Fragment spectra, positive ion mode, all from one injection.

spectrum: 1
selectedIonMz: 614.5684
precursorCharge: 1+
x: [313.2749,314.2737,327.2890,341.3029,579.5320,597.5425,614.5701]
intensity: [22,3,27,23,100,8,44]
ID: Level 3: DG 34:0 | C37H72O5 | [M+NH4]+. tR 496 s.
Fragment ions: 313.2749 = C19H37O3+; 327.2890 = C20H39O3+; 341.3029 = C21H41O3+; 579.5320 = C37H71O4+ loss of H2O + NH3; 597.5425 = C37H73O5+ loss of NH3; 614.5701 = precursor

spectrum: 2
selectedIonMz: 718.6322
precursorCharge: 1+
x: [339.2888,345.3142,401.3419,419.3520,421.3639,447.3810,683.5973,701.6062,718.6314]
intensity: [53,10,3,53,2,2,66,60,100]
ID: [M+NH4]+ of DG 18:1_24:3, C45H80O5 (rule-based lipid annotation). tR 522 s.
Fragment ions: 339.2888 = C21H39O3+; 345.3142 = C24H41O+; 419.3520 = C27H47O3+; 683.5973 = C45H79O4+ loss of H2O + NH3; 701.6062 = C45H81O5+ loss of NH3; 718.6314 = precursor

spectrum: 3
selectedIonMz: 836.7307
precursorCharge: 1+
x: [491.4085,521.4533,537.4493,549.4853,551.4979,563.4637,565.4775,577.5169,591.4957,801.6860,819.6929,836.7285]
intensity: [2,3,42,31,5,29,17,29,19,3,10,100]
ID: Composition C51H98NO7+; not identified further. Likely class: Glycerolipids. Confidence 0.99. tR 555 s.
Fragment ions: 491.4085 = C31H55O4+; 521.4533 = C33H61O4+; 537.4493 = C33H61O5+; 549.4853 = C35H65O4+; 563.4637 = C35H63O5+; 577.5169 = C37H69O4+; 591.4957 = C37H67O5+; 836.7285 = precursor

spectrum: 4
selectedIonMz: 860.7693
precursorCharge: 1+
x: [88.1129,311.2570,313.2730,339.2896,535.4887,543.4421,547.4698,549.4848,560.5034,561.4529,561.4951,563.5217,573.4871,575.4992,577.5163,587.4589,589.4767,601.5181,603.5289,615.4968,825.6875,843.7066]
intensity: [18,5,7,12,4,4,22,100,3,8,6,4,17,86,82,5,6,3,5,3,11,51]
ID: Composition C54H102NO6+; not identified further. Likely class: Glycerolipids. Confidence 0.99. tR 581 s.
Fragment ions: 311.2570 = C19H35O3+; 313.2730 = C19H37O3+; 339.2896 = C21H39O3+; 547.4698 = C35H63O4+; 549.4848 = C35H65O4+; 561.4529 = C35H61O5+; 573.4871 = C37H65O4+; 577.5163 = C37H69O4+

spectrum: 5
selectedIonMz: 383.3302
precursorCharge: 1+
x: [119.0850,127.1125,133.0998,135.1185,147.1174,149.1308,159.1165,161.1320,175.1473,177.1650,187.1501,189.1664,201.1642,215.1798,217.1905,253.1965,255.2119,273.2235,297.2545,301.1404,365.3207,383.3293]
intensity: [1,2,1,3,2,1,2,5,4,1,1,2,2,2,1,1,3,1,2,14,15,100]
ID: Composition C27H43O+; not identified further. Likely class: Steroids and steroid derivatives. Confidence 0.99. tR 569 s.
Fragment ions: 119.0850 = C9H11+; 127.1125 = C8H15O+; 147.1174 = C11H15+; 159.1165 = C12H15+; 161.1320 = C12H17+; 175.1473 = C13H19+; 201.1642 = C15H21+ loss of C12H22O; 215.1798 = C16H23+ loss of C11H20O; 253.1965 = C19H25+ loss of C8H18O; 255.2119 = C19H27+ loss of C8H16O; 365.3207 = C27H41+ loss of H2O; 383.3293 = precursor
Structure candidates, most likely first: 7-dehydrodesmosterol, CC(C)=CCCC(C)C1CCC2C3=CC=C4CC(O)CCC4(C)C3CCC21C as [M+H]+ (27%); 24-oxocholesterol (LMST01010133), CC(C)C(=O)CCC(C)C1CCC2C3CC=C4CC(O)CCC4(C)C3CCC12C as [M+H-H2O]+ (12%); CC(C=CC1CC1C)C1CCC2C3CC=C4CC(O)CCC4(C)C3CCC12C as [M+H]+ (3%); cholest-5-en-23-yn-3beta-ol, CC(C)C#CCC(C)C1CCC2C3CC=C4CC(O)CCC4(C)C3CCC12C as [M+H]+ (3%); none of these (55%)

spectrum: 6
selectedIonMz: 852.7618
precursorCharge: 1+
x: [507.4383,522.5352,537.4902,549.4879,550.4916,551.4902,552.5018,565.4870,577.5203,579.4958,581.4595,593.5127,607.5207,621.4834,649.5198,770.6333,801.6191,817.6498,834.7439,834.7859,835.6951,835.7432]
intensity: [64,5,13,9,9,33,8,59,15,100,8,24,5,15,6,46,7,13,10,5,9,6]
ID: Composition C52H102NO7+; not identified further. Likely class: Glycerolipids. Confidence 0.90. tR 574 s.
Fragment ions: 507.4383 = C32H59O4+; 537.4902 = C34H65O4+; 549.4879 = C35H65O4+; 552.5018 = C34H66NO4+; 577.5203 = C37H69O4+; 579.4958 = C36H67O5+; 593.5127 = C37H69O5+; 835.7432 = C52H99O7+ loss of NH3

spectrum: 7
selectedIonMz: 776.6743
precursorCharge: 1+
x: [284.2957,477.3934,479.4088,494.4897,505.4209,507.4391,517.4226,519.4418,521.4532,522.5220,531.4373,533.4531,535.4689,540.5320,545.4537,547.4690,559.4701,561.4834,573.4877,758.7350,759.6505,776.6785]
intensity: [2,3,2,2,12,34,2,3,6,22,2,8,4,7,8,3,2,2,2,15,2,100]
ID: Composition C48H90NO6+; not identified further. Likely class: Glycerolipids. Confidence 0.99. tR 573 s.
Fragment ions: 284.2957 = C18H38NO+; 477.3934 = C30H53O4+; 479.4088 = C30H55O4+; 507.4391 = C32H59O4+; 517.4226 = C33H57O4+; 519.4418 = C33H59O4+; 521.4532 = C33H61O4+; 522.5220 = C34H68NO2+; 533.4531 = C34H61O4+; 535.4689 = C34H63O4+; 540.5320 = C34H70NO3+; 545.4537 = C35H61O4+; 547.4690 = C35H63O4+; 559.4701 = C36H63O4+; 573.4877 = C37H65O4+; 759.6505 = C48H87O6+ loss of NH3; 776.6785 = precursor

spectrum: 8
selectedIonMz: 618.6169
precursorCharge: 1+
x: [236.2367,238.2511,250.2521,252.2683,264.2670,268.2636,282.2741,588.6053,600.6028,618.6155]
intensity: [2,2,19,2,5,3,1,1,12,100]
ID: C41H80NO2+; most likely C41H81NO3 as [M+H-H2O]+. No structure assigned. Confidence 0.99. tR 524 s.
Fragment ions: 236.2367 = C16H30N+; 250.2521 = C17H32N+; 252.2683 = C17H34N+; 264.2670 = C18H34N+; 268.2636 = C17H34NO+; 588.6053 = C40H78NO+ loss of CH2O; 618.6155 = precursor

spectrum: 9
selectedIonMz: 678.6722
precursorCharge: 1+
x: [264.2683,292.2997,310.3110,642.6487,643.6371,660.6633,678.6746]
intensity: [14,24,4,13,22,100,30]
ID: Composition C44H88NO3+; not identified further. Likely class: Sphingolipids. Confidence 1.00. tR 557 s.
Fragment ions: 264.2683 = C18H34N+; 292.2997 = C20H38N+; 643.6371 = C44H83O2+ loss of H2O + NH3; 660.6633 = C44H86NO2+ loss of H2O; 678.6746 = precursor

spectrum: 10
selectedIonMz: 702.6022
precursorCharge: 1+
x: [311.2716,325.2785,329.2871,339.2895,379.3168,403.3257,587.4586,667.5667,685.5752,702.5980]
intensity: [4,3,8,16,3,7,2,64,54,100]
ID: Ion formula probably C44H80NO5+. tR 499 s.
Fragment ions: 311.2716 = C23H35+; 339.2895 = C21H39O3+; 667.5667 = C44H75O4+ loss of H2O + NH3; 685.5752 = C44H77O5+ loss of NH3; 702.5980 = precursor

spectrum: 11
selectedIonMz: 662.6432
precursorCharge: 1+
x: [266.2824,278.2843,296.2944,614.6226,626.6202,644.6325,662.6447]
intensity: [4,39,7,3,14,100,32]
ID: Composition C43H84NO3+; not identified further. Likely class: Sphingolipids. Confidence 1.00. tR 517 s.
Fragment ions: 278.2843 = C19H36N+; 296.2944 = C19H38NO+; 626.6202 = C43H80NO+ loss of 2 H2O; 644.6325 = C43H82NO2+ loss of H2O; 662.6447 = precursor

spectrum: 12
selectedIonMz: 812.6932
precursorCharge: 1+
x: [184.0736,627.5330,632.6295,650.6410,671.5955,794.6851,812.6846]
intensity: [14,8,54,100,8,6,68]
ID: C48H94NO8+; most likely C48H93NO8 as [M+H]+. No structure assigned. Likely class: Sphingolipids. Confidence 0.98. tR 487 s.
Fragment ions: 184.0736 = C9H12O4+•; 650.6410 = C42H84NO3+ loss of C6H10O5; 794.6851 = C48H92NO7+ loss of H2O

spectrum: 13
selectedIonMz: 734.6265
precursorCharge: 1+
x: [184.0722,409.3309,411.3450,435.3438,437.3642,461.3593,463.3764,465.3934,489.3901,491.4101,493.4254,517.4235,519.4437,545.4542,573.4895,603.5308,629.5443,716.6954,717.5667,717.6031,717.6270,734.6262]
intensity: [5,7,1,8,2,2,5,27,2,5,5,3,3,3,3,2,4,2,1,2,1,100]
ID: Ion formula probably C45H84NO6+. tR 545 s.
Fragment ions: 184.0722 = C9H12O4+•; 409.3309 = C25H45O4+; 411.3450 = C25H47O4+; 437.3642 = C27H49O4+; 463.3764 = C29H51O4+; 465.3934 = C29H53O4+; 491.4101 = C31H55O4+; 493.4254 = C31H57O4+; 517.4235 = C33H57O4+; 519.4437 = C33H59O4+; 545.4542 = C35H61O4+ loss of C10H23NO2; 573.4895 = C37H65O4+ loss of C8H19NO2; 717.6031 = C45H81O6+ loss of NH3; 734.6262 = precursor

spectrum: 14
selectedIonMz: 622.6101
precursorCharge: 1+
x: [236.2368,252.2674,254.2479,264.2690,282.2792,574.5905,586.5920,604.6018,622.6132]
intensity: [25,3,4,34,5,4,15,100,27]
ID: Cer 40:1;O2, C40H79NO3, [M+H]+; ceramide by its class-specific fragments. Only the total of carbons and double bonds is known. tR 508 s.
Fragment ions: 236.2368 = C16H30N+; 264.2690 = C18H34N+; 282.2792 = C18H36NO+; 586.5920 = C40H76NO+ loss of 2 H2O; 604.6018 = C40H78NO2+ loss of H2O; 622.6132 = precursor

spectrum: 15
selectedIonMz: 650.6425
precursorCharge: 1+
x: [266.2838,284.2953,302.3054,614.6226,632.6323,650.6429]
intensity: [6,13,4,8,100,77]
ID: Composition C42H84NO3+; not identified further. Confidence 1.00. tR 516 s.
Fragment ions: 266.2838 = C18H36N+; 284.2953 = C18H38NO+; 302.3054 = C18H40NO2+; 614.6226 = C42H80NO+ loss of 2 H2O; 632.6323 = C42H82NO2+ loss of H2O; 650.6429 = precursor

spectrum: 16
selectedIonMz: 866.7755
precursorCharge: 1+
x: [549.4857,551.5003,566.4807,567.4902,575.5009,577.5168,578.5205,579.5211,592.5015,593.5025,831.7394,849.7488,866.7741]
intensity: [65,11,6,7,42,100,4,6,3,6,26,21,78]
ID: C53H100O7, [M+NH4]+: TG 50:1;O or an isomer (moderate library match). Belongs to triacylglycerol. tR 565 s.
Fragment ions: 549.4857 = C35H65O4+; 551.5003 = C35H67O4+; 577.5168 = C37H69O4+; 831.7394 = C53H99O6+ loss of H2O + NH3; 866.7741 = precursor

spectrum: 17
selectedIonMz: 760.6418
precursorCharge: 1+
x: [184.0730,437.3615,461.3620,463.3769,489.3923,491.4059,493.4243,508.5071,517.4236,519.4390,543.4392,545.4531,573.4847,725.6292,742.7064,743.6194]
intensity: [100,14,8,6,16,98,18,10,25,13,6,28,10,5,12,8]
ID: [M+NH4]+ of TG 44:4, C47H82O6 (rule-based lipid annotation). tR 554 s.
Fragment ions: 437.3615 = C27H49O4+; 461.3620 = C29H49O4+; 463.3769 = C29H51O4+; 489.3923 = C31H53O4+; 493.4243 = C31H57O4+; 508.5071 = C33H66NO2+; 517.4236 = C33H57O4+; 519.4390 = C33H59O4+; 543.4392 = C35H59O4+; 545.4531 = C35H61O4+; 573.4847 = C37H65O4+ loss of C10H21NO2; 743.6194 = C47H83O6+ loss of NH3

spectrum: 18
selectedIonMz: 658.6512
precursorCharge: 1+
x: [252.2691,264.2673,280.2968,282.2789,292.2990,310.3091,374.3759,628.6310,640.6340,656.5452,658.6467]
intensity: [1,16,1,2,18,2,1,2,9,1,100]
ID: [M+H-H2O]+ of Cer 44:2;O2, C44H85NO3 (rule-based lipid annotation). Only the total of carbons and double bonds is known. tR 534 s.
Fragment ions: 252.2691 = C17H34N+; 264.2673 = C18H34N+; 282.2789 = C18H36NO+; 292.2990 = C20H38N+; 310.3091 = C20H40NO+; 374.3759 = C26H48N+; 658.6467 = precursor

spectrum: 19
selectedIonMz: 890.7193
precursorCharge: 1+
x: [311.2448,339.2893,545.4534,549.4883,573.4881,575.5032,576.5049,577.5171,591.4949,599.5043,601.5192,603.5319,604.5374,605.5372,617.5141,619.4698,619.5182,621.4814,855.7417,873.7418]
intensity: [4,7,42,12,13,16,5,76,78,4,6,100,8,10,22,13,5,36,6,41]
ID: C57H96NO6+; most likely C57H92O6 as [M+NH4]+. No structure assigned. Confidence 0.92. tR 586 s.
Fragment ions: 339.2893 = C21H39O3+; 545.4534 = C35H61O4+; 549.4883 = C35H65O4+; 573.4881 = C37H65O4+; 575.5032 = C37H67O4+; 577.5171 = C37H69O4+; 591.4949 = C37H67O5+; 601.5192 = C39H69O4+; 603.5319 = C39H71O4+; 617.5141 = C39H69O5+; 619.4698 = C41H63O4+

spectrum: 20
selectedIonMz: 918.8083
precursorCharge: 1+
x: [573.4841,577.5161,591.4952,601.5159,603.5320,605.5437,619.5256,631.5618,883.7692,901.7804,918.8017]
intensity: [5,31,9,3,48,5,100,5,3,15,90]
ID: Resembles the [M+NH4]+ spectrum of TG 53:2 (m/z 890.8171); the precursor differs by +CO. So [M+NH4]+ of C57H104O7. The scaffold is a hypothesis. tR 589 s.
Fragment ions: 577.5161 = C37H69O4+; 591.4952 = C37H67O5+; 603.5320 = C39H71O4+; 619.5256 = C39H71O5+; 901.7804 = C57H105O7+ loss of NH3; 918.8017 = precursor

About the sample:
Organism or sample type: Homo sapiens
Study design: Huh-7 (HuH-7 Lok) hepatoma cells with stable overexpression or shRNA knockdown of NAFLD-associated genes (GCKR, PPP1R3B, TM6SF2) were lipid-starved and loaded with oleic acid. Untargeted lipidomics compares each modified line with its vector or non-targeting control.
This injection: medium: delipidated serum DMEM; time: 24 h; strain: HuH-7 Lok; method: positive mode QTOF lipidomics; material: cultured hepatoma cells; treatment: oleic acid 200 uM; genotype: GCKR P446L overexpression
Title: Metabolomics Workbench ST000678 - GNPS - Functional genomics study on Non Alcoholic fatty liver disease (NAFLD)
